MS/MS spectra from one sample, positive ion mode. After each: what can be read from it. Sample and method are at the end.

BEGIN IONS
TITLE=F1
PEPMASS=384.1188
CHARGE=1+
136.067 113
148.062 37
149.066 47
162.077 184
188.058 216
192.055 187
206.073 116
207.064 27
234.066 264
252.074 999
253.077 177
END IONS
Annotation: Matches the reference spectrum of S-N6-succinyladenosine. Formula C14H17N5O8, ion [M+H]+, structure O=C(O)CC(Nc1ncnc2c1ncn2C1OC(CO)C(O)C1O)C(=O)O. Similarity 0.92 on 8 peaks. Observed at 1.4 min.
Annotated peaks: 206.073 C13H8N3+; 252.074 C9H10N5O4+ (piece *n1cnc2c(NC(CC(=O)O)C(=O)O)ncnc21)

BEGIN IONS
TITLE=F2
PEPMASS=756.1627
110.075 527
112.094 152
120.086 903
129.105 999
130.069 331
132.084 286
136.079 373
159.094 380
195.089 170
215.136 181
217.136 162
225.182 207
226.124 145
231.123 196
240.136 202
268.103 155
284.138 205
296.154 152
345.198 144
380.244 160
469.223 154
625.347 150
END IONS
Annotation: Not annotated. Observed at 4.3 min.

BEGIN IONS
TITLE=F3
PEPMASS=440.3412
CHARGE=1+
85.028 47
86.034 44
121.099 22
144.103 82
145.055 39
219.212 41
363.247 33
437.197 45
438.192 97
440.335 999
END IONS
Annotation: [M+H]+ of CAR 18:2;O, C25H45NO5 (rule-based lipid annotation). The places of the oxygens and of any double bond are not determined. Observed at 4.9 min.
Annotated peaks: 85.028 C4H5O2+; 144.103 C7H14NO2+; 219.212 C16H27+; 440.335 precursor

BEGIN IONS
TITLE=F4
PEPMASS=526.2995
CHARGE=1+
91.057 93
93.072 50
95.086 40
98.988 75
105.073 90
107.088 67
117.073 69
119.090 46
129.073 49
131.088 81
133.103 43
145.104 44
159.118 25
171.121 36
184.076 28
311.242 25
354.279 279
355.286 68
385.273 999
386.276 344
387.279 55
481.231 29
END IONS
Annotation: [M+H]+ of LPE 22:6, C27H44NO7P. Observed at 5.2 min.
Annotated peaks: 93.072 C7H9+; 133.103 C10H13+; 355.286 C21H39O4+; 385.273 C25H37O3+

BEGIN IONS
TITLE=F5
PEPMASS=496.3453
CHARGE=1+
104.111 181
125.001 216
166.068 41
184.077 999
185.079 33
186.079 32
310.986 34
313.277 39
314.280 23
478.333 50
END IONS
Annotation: Ion formula C24H51NO7P+; adduct and structure open. Likely class: Glycerophospholipids. Observed at 5.4 min.
Annotated peaks: 125.001 C2H6O4P+; 184.077 C12H10NO+; 478.333 C24H49NO6P+

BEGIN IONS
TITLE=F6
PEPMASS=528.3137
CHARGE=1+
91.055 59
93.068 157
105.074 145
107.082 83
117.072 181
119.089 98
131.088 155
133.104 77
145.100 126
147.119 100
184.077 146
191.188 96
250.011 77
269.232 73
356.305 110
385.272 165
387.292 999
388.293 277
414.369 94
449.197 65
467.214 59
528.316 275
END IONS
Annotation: Ion formula C27H47NO7P+; adduct and structure open. Likely class: Glycerophospholipids. Observed at 5.4 min.
Annotated peaks: 91.055 C7H7+; 117.072 C9H9+; 131.088 C10H11+; 145.100 C11H13+; 147.119 C11H15+; 184.077 C12H10NO+; 250.011 C7H9NO7P+; 387.292 C25H39O3+

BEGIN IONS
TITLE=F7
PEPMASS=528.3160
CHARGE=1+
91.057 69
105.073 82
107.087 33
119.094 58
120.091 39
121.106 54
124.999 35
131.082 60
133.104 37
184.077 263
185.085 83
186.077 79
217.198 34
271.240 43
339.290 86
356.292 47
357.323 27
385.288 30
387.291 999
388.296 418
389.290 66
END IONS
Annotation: Ion formula C27H47NO7P+; adduct and structure open. Observed at 5.4 min.
Annotated peaks: 184.077 C12H10NO+; 186.077 C8H12NO4+; 271.240 C20H31+; 339.290 C21H39O3+; 387.291 C25H39O3+

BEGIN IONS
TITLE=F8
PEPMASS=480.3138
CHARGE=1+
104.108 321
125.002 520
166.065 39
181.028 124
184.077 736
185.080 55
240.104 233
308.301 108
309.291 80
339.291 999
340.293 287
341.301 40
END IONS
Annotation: Ion formula C23H47NO7P+; adduct and structure open. Observed at 5.6 min.
Annotated peaks: 104.108 C5H14NO+; 184.077 C12H10NO+; 339.291 C21H39O3+

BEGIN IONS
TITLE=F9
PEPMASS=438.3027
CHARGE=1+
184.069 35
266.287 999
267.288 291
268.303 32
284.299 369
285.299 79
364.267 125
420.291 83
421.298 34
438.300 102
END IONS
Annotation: Ion C21H45NO6P+, likely [M+H]+ of C21H44NO6P; structure open. Likely class: Glycerophospholipids. Observed at 5.6 min.
Annotated peaks: 266.287 C18H36N+; 420.291 C21H43NO5P+; 438.300 precursor

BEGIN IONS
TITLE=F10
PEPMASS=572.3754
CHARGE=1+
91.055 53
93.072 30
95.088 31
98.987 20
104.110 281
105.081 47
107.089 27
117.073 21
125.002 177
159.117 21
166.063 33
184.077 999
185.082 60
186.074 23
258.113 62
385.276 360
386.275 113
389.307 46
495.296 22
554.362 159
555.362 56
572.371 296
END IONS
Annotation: [M+H]+ of LPC 22:4, C30H54NO7P. Observed at 5.7 min.
Annotated peaks: 91.055 C7H7+; 184.077 C12H10NO+; 389.307 C25H41O3+; 554.362 C30H53NO6P+; 572.371 precursor

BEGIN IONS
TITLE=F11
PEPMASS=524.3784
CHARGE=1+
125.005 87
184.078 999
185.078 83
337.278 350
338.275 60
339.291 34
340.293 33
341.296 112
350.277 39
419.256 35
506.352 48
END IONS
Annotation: Ion formula C26H55NO7P+; adduct and structure open. Observed at 5.9 min.
Annotated peaks: 184.078 C12H10NO+

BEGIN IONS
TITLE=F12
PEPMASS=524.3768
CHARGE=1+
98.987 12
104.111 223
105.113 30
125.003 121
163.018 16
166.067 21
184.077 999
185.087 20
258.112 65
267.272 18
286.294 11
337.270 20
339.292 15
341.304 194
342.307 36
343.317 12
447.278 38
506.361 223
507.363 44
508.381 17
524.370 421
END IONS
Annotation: Ion formula C26H55NO7P+; adduct and structure open. Likely class: Glycerophospholipids. Observed at 6.1 min.
Annotated peaks: 184.077 C12H10NO+; 341.304 C21H41O3+; 506.361 C26H53NO6P+; 524.370 precursor

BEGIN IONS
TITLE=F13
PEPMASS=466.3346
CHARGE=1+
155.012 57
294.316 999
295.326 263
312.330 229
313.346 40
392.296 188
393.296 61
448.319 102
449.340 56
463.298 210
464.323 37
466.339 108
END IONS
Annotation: Ion C23H49NO6P+, likely [M+H]+ of C23H48NO6P; structure open. Observed at 6.2 min.
Annotated peaks: 294.316 C20H40N+; 312.330 C20H42NO+; 392.296 C20H43NO4P+; 448.319 C23H47NO5P+
Chance of each structure for C23H48NO6P [M+H]+: CCCCCCCCC=CCCCCCCCCNCCOP(=O)(O)OCC(O)CO (in silico), p=0.09; not listed, p=0.91

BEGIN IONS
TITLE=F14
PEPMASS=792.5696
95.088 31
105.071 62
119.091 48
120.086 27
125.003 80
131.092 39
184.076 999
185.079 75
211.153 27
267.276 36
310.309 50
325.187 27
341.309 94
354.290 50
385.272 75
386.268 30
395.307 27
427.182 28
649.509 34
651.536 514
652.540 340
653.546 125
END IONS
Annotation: Unknown. Observed at 6.8 min.

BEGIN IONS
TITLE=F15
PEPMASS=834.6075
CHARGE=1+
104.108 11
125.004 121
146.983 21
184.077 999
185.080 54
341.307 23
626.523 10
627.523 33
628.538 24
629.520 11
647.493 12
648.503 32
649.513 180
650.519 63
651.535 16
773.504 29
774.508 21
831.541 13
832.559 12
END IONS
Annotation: Ion C48H85NO8P+, likely [M+H]+ of C48H84NO8P; structure open. Observed at 7.5 min.
Annotated peaks: 184.077 C12H10NO+

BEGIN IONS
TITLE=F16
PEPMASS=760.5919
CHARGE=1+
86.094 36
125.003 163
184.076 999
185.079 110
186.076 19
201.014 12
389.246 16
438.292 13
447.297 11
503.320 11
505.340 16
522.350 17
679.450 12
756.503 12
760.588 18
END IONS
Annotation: Fragments are those of a phosphatidylcholine. Mass fits PC 34:1, C42H82NO8P, as [M+H]+. Sum composition; the individual chains are not resolved. Observed at 8.7 min.

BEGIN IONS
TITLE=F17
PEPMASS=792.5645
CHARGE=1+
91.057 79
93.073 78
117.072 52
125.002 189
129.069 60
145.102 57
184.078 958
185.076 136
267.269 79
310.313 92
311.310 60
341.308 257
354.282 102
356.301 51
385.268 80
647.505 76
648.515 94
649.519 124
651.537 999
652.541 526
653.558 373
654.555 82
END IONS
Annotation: Ion formula C45H79NO8P+; adduct and structure open. Observed at 9.7 min.
Annotated peaks: 117.072 C9H9+; 125.002 C2H6O4P+; 129.069 C10H9+; 145.102 C11H13+; 267.269 C18H35O+; 310.313 C20H40NO+; 354.282 C24H36NO+; 651.537 C43H71O4+; 652.541 C39H75NO4P+

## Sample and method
Instrument: micrOTOF-Q II
Preparation in this study: Heart tissue extracted into aqueous and organic phases; analysed by LC-MS on a micrOTOF-Q II.
Run type: pooled QC
Project: Determinants of Chagas disease progression
